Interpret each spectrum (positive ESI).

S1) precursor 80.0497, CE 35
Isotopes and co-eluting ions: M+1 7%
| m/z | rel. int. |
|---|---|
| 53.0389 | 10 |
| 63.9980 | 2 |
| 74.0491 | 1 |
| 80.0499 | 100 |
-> The ion is C5H6N+. May be an in-source fragment. Retention 987 s.
Assigned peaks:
53.0389: C4H5+
80.0499: precursor

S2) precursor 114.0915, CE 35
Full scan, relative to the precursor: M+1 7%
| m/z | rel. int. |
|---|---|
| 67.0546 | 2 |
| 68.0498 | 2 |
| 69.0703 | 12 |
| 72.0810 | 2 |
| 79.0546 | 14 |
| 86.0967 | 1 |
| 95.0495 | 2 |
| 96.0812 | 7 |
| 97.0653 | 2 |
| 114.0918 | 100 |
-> The ion is C6H12NO+. Retention 988 s.
Assigned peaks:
67.0546: C5H7+
68.0498: C4H6N+
69.0703: C5H9+
72.0810: C4H10N+
79.0546: C6H7+
86.0967: C5H12N+
96.0812: C6H10N+
97.0653: C6H9O+
114.0918: precursor

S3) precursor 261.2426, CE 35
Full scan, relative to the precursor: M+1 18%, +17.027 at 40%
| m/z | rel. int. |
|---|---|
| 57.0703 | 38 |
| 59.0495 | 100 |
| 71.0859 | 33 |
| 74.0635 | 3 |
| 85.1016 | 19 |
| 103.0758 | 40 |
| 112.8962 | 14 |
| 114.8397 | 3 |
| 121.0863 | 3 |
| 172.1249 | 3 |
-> Likely formula C15H32O3 ([M+H]+, ion C15H33O3+). Retention 986 s.
Assigned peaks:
57.0703: C4H9+
59.0495: C3H7O+
71.0859: C5H11+
85.1016: C6H13+
103.0758: C5H11O2+
Ranked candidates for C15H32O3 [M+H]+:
1-[2-(2-methoxyethoxy)ethoxy]decane, CCCCCCCCCCOCCOCCOC (45%)
not listed (55%)

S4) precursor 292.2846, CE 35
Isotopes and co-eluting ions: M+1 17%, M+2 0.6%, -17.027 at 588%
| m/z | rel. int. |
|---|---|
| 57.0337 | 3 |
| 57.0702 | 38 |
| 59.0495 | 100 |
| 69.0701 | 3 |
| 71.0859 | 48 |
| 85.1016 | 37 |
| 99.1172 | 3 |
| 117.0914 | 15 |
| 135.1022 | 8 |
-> Likely formula C16H34O3 ([M+NH4]+, ion C16H38NO3+). Retention 987 s.
Assigned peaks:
57.0702: C4H9+
59.0495: C3H7O+
71.0859: C5H11+
85.1016: C6H13+
117.0914: C6H13O2+
135.1022: C6H15O3+

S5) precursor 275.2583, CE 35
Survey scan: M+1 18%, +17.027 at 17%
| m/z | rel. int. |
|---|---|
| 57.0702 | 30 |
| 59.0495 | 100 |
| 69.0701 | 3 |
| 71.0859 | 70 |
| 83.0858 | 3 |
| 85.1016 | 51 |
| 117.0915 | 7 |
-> Likely formula C16H34O3 ([M+H]+, ion C16H35O3+). Retention 986 s.
Assigned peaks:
57.0702: C4H9+
59.0495: C3H7O+
71.0859: C5H11+
85.1016: C6H13+
117.0915: C6H13O2+
Ranked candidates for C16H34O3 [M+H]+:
1-(1-decoxypropan-2-yloxy)propan-2-ol, CCCCCCCCCCOCC(C)OCC(C)O (11%)
CC(C)CCCC(C)CCOCC(C)OCC(C)O (in silico) (8%)
not listed (81%)

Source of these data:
Organism: Vibrio cholerae
MS platform: Thermo Fusion Orbitrap
Study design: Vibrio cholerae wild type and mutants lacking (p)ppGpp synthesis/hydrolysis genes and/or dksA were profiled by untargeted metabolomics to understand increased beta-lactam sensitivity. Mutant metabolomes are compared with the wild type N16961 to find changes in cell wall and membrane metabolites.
This injection: strain: N16961 background; material: bacterial cells; method: hilic pos
Data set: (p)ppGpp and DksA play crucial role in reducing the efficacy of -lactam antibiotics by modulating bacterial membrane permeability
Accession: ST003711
